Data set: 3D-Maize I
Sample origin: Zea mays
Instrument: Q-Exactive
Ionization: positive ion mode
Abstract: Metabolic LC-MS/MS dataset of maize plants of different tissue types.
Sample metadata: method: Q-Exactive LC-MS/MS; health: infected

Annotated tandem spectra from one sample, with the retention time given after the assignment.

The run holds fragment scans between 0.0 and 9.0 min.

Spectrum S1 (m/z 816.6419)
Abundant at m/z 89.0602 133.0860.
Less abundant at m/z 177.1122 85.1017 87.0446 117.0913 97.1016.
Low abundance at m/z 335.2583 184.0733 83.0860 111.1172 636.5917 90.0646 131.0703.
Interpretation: Ion C42H90NO13+, likely [M+NH4]+ of C42H86O13; structure open. Likely class: Organooxygen compounds. Estimated probability 0.95. Elutes at 6.3 min.
Possible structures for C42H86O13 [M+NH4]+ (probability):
- CCCCCCCCCCCCCCCCCCOCCOCCOCCOCCOCCOCCOCCOCCOCCOCCOCCOCCO 30%
- other 70%

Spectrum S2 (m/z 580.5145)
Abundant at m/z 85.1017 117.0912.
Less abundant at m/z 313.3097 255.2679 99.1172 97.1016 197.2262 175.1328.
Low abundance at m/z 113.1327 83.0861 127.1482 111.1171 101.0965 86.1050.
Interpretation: Ion C32H70NO7+, likely [M+NH4]+ of C32H66O7; structure open. Likely class: Organooxygen compounds. Estimated probability 0.92. Elutes at 6.6 min.
Possible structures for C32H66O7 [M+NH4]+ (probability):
- CCCCCCCCCCCCCCOCC(C)OCC(C)OCC(C)OCC(C)OCC(C)OCC(C)O (in silico) 19%
- other 81%

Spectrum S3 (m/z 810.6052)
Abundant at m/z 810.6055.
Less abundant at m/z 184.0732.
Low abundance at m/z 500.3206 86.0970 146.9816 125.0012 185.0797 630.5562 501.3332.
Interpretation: Main product ions: 501.3332 C27H50O6P+, 184.0732 C5H15NO4P+, 86.0970 C5H12N+. Ion C46H85NO8P+, likely [M+H]+ of C46H84NO8P; structure open. Likely class: Glycerophospholipids. Estimated probability 0.91. Elutes at 7.2 min.

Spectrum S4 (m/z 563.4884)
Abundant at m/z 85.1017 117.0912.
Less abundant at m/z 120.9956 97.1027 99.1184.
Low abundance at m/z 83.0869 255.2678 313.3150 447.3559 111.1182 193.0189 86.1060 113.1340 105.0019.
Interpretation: Composition C32H67O7+; not identified further. Another ion of the same compound would help confirm this. Estimated probability 0.91. Elutes at 6.6 min.

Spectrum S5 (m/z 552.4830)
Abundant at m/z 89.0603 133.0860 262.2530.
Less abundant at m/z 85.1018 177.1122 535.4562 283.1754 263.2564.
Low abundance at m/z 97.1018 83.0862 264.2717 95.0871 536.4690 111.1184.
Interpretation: Composition C30H66NO7+; not identified further. Likely class: Organooxygen compounds. Estimated probability 0.97. Elutes at 6.3 min.

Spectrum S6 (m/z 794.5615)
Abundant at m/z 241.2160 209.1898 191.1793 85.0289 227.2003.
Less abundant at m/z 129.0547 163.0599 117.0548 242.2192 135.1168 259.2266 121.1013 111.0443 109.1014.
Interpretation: Ion C41H80NO13+, likely [M+NH4]+ of C41H76O13; structure open. Estimated probability 0.99. Elutes at 6.2 min.

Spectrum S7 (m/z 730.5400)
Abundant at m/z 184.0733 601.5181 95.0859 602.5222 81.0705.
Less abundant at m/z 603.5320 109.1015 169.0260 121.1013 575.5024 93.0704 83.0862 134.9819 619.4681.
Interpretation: Composition C40H77NO8P+; not identified further. Likely class: Glycerophospholipids. Estimated probability 0.94. Elutes at 6.7 min.

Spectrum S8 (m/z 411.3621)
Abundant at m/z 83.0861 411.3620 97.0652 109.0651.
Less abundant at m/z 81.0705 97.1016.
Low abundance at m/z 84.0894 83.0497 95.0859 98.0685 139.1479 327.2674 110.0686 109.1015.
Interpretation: Assigned ions: 97.0652 C6H9O+, 83.0861 C6H11+. Ion C29H47O+, likely [M+H]+ of C29H46O; structure open. Likely class: Steroids and steroid derivatives. Estimated probability 0.99. Elutes at 7.3 min.
Possible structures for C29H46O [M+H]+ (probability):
- Stigmasta-4,22-dien-3-one, CCC(C=CC(C)C1CCC2C3CCC4=CC(=O)CCC4(C)C3CCC12C)C(C)C 49%
- C=C(C)C(C)(C)CCC(C)C1CCC2C3CCC4=CC(=O)CCC4(C)C3CCC12C 4%
- CCC(=CCC(C)C)C(C)C1CCC2C3CCC4=CC(=O)CCC4(C)C3CCC12C 4%
- other 43%

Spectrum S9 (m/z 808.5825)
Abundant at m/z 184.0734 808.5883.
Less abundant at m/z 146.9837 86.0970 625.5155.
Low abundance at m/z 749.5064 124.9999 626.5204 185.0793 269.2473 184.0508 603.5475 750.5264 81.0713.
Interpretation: Composition C44H84NNaO8P+; not identified further. Likely class: Glycerophospholipids. Another ion of the same compound would help confirm this. Estimated probability 0.95. Elutes at 7.1 min.

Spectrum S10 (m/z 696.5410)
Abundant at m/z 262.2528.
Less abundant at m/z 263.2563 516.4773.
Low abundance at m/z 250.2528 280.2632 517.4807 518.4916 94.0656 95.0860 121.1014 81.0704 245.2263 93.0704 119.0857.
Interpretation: Ion C40H74NO8+, likely [M+H]+ of C40H73NO8; structure open. Likely class: Sphingolipids. Estimated probability 0.97. Elutes at 6.3 min.

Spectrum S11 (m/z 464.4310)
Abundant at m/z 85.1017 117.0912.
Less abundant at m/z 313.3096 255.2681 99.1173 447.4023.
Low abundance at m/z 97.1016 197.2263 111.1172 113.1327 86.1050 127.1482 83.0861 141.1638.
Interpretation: Ion C26H58NO5+, likely [M+NH4]+ of C26H54O5; structure open. Likely class: Organooxygen compounds. Estimated probability 0.96. Elutes at 6.3 min.
Possible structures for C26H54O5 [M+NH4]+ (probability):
- CCCCCCCCCCCCCCOCC(C)OCC(C)OCC(C)OCC(C)O (in silico) 19%
- other 81%

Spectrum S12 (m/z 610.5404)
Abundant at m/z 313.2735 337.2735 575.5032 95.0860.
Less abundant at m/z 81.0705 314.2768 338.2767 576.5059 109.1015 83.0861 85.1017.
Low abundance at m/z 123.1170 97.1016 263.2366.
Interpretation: Peaks explained: 337.2735 C21H37O3+, 313.2735 C19H37O3+. Level 3: DG 16:0_18:2 | C37H68O5 | [M+NH4]+. Elutes at 6.8 min.
